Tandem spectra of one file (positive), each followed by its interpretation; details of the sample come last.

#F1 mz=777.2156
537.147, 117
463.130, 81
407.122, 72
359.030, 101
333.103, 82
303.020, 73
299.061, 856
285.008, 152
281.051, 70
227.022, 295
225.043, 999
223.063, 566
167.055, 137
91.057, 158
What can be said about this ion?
No annotation. Retention time: 1345 s.

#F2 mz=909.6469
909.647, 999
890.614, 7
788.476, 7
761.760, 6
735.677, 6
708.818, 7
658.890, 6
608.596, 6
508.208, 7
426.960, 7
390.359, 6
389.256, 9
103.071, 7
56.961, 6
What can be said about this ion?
Not annotated. Retention time: 1286 s.

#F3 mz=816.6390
658.316, 54
589.776, 48
537.344, 60
367.163, 56
317.383, 46
177.111, 114
133.086, 434 [C6H13O3+]
117.089, 89
97.100, 114 [C7H13+]
89.059, 999 [C4H9O2+]
87.043, 123 [C4H7O2+]
85.100, 165 [C6H13+]
Best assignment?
Likely formula C42H86O13 ([M+NH4]+, ion C42H90NO13+). Retention time: 1338 s.
Ranked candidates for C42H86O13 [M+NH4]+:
CCCCCCCCCCCCCCCCCCOCCOCCOCCOCCOCCOCCOCCOCCOCCOCCOCCOCCO: 0.30
something else: 0.70

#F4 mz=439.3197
439.320, 34 [precursor]
354.251, 423
353.247, 999 [C24H33O2+ (loss of C5H10O)]
327.194, 31
298.188, 43
297.185, 124 [C20H25O2+ (loss of C9H18O)]
243.138, 44 [C16H19O2+ (loss of C13H24O)]
195.138, 41 [C12H19O2+]
167.143, 35
151.148, 31
149.132, 31
139.075, 31
109.101, 45 [C8H13+]
57.070, 108 [C4H9+]
Which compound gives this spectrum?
Ion formula C29H43O3+; adduct and structure open. Retention time: 1265 s.

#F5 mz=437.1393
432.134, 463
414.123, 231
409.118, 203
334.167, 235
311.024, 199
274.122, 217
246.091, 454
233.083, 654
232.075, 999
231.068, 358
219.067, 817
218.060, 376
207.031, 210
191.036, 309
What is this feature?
Unknown. Retention time: 1494 s.

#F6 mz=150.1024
150.102, 999 [precursor]
122.031, 52
121.028, 7
109.076, 296 [C6H9N2+ (loss of C2H3N)]
68.049, 17 [C4H6N+ (loss of C4H6N2)]
What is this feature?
Ion formula C8H12N3+; adduct and structure open. Retention time: 1605 s.

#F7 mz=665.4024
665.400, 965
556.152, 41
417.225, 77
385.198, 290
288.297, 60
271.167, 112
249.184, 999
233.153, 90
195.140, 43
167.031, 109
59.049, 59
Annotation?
No annotation. Retention time: 1284 s.

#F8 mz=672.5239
533.394, 29
414.457, 29
352.666, 27
234.155, 30
232.981, 27
173.153, 157 [C10H21O2+]
147.051, 27
142.899, 27
141.850, 25
117.091, 228 [C6H13O2+]
115.111, 131 [C7H15O+]
97.065, 28
59.049, 999 [C3H7O+]
57.070, 89 [C4H9+]
What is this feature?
Likely formula C34H70O11 ([M+NH4]+, ion C34H74NO11+). Retention time: 1206 s.
Ranked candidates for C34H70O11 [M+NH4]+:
CCCCOC(C)COC(C)COC(C)COC(C)COC(C)COC(C)COC(C)COC(C)COC(C)COC(C)CO: 0.20
CCCCOCC(C)OCC(C)OCC(C)OCC(C)OCC(C)OCC(C)OCC(C)OCC(C)OCC(C)OCC(C)O (in silico): 0.18
something else: 0.62

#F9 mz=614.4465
161.081, 46 [C7H13O4+]
133.086, 51 [C6H13O3+]
118.058, 38
117.091, 24
117.054, 999 [C5H9O3+]
89.059, 176 [C4H9O2+]
87.044, 22
85.101, 102 [C6H13+]
73.065, 24
71.085, 77 [C5H11+]
59.049, 110 [C3H7O+]
57.070, 52 [C4H9+]
Identity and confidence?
Likely formula C30H60O11 ([M+NH4]+, ion C30H64NO11+). Class: Carboxylic acids and derivatives. Retention time: 1195 s.
Ranked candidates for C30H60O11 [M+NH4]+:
CCCCCCCCCCCOCCOCCOCCOCCOCCOCCOCCOCCOCC(=O)OC (in silico): 0.20
CCCCCCCCCCOCCOCCOCCOCCOCCOCCOCCOCCOCCC(=O)OC: 0.04
something else: 0.76

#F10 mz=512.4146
177.112, 82 [C8H17O4+]
134.089, 32
133.086, 468 [C6H13O3+]
117.091, 42 [C6H13O2+]
107.070, 78 [C4H11O3+]
97.101, 29 [C7H13+]
90.063, 55
89.059, 999 [C4H9O2+]
87.044, 48 [C4H7O2+]
85.101, 178 [C6H13+]
73.065, 46 [C4H9O+]
71.085, 195 [C5H11+]
69.070, 23 [C5H9+]
57.070, 126 [C4H9+]
Identity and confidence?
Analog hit: Polidocanol | CCCCCCCCCCCCOCCOCCOCCOCCOCCOCCOCCOCCOCCO | [M+NH4]+ | delta -88.0524 | -C4H8O2. Ion C26H58NO8+, neutral C26H54O8. Treat the relationship as a lead only. Retention time: 1185 s.

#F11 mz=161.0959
161.095, 999 [precursor]
146.072, 61 [C10H10O+•]
143.085, 20 [C11H11+ (loss of H2O)]
137.928, 20
134.071, 26
133.101, 123 [C10H13+ (loss of CO)]
133.064, 66 [C9H9O+ (loss of C2H4)]
120.055, 78
119.085, 20 [C9H11+ (loss of C2H2O)]
119.060, 33
105.069, 107 [C8H9+ (loss of C3H4O)]
93.044, 21
91.054, 19 [C7H7+ (loss of C4H6O)]
57.044, 22
Annotation?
Ion formula C11H13O+; adduct and structure open. Possibly formed in the source. Retention time: 1616 s.

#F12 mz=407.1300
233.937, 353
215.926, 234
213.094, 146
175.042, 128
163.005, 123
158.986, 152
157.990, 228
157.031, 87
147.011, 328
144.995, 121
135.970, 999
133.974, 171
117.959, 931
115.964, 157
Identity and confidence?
No confident match or formula. Retention time: 1460 s.

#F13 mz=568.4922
228.196, 362 [C13H26NO2+]
211.168, 237 [C13H23O2+]
193.158, 666 [C13H21O+]
175.148, 999 [C13H19+]
151.148, 161 [C11H19+]
149.132, 154 [C11H17+]
147.117, 157 [C11H15+]
133.101, 214 [C10H13+]
119.085, 147 [C9H11+]
109.101, 500 [C8H13+]
97.101, 300 [C7H13+]
95.085, 509 [C7H11+]
83.085, 278 [C6H11+]
81.069, 187 [C6H9+]
Which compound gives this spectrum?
Best ion formula, uncertain: C34H66NO5+. Retention time: 1382 s.

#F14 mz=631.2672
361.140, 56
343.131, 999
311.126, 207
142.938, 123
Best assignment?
Unknown. Retention time: 1485 s.

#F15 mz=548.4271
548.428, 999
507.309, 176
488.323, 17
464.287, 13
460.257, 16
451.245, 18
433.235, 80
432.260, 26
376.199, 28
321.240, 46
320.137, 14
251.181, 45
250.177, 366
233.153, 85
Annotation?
Unknown. Retention time: 1289 s.

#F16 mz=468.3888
210.185, 54 [C13H24NO+]
177.112, 78
133.086, 501
133.066, 46
130.086, 27
117.091, 32
107.070, 70 [C4H11O3+]
97.101, 39
89.059, 999
87.044, 33
85.101, 183 [C6H13+]
73.064, 41 [C4H9O+]
71.085, 211 [C5H11+]
57.070, 115 [C4H9+]
Best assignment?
Likely formula C24H50O7 ([M+NH4]+, ion C24H54NO7+). Retention time: 1188 s.
Ranked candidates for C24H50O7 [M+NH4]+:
Hexaethylene glycol monododecyl ether, CCCCCCCCCCCCOCCOCCOCCOCCOCCOCCO: 0.56
something else: 0.44

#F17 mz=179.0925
179.092, 77 [precursor]
161.095, 23
161.081, 37
137.082, 999 [C6H9N4+ (loss of C2H2O)]
133.101, 30
120.055, 34
95.060, 117 [C5H7N2+ (loss of C3H4N2O)]
What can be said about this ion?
Ion formula C8H11N4O+; adduct and structure open. Retention time: 1544 s.

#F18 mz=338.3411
338.341, 668 [precursor]
303.304, 498 [C22H39+ (loss of H2O + NH3)]
149.132, 548 [C11H17+ (loss of C11H27NO)]
135.117, 720 [C10H15+]
121.101, 589 [C9H13+]
114.091, 603 [C6H12NO+]
111.117, 572 [C8H15+]
109.101, 562 [C8H13+]
100.075, 421 [C5H10NO+]
97.101, 999 [C7H13+]
95.085, 628 [C7H11+]
83.085, 912 [C6H11+]
81.070, 428 [C6H9+]
69.070, 564 [C5H9+]
Annotation?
Lipid FA 22:1 amide (C22H43NO, [M+H]+), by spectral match. Retention time: 1335 s.

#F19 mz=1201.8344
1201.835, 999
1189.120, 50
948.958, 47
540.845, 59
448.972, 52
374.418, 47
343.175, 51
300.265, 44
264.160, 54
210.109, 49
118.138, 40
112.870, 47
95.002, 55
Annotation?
Unknown. Retention time: 1263 s.

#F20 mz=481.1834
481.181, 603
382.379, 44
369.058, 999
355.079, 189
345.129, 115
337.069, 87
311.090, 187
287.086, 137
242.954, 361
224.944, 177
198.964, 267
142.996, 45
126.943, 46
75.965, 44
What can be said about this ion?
Not annotated. Retention time: 1428 s.

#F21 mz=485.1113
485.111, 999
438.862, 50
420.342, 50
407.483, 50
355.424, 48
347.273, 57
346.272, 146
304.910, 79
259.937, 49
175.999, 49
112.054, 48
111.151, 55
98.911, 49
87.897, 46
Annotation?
Not annotated. Retention time: 1218 s.

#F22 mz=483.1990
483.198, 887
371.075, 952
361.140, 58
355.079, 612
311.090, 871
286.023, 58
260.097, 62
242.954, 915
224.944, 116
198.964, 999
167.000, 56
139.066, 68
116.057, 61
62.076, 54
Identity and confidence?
No confident match or formula. Retention time: 1423 s.

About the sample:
Instrument: Q Exactive
Sample metadata: run type: blank
Project: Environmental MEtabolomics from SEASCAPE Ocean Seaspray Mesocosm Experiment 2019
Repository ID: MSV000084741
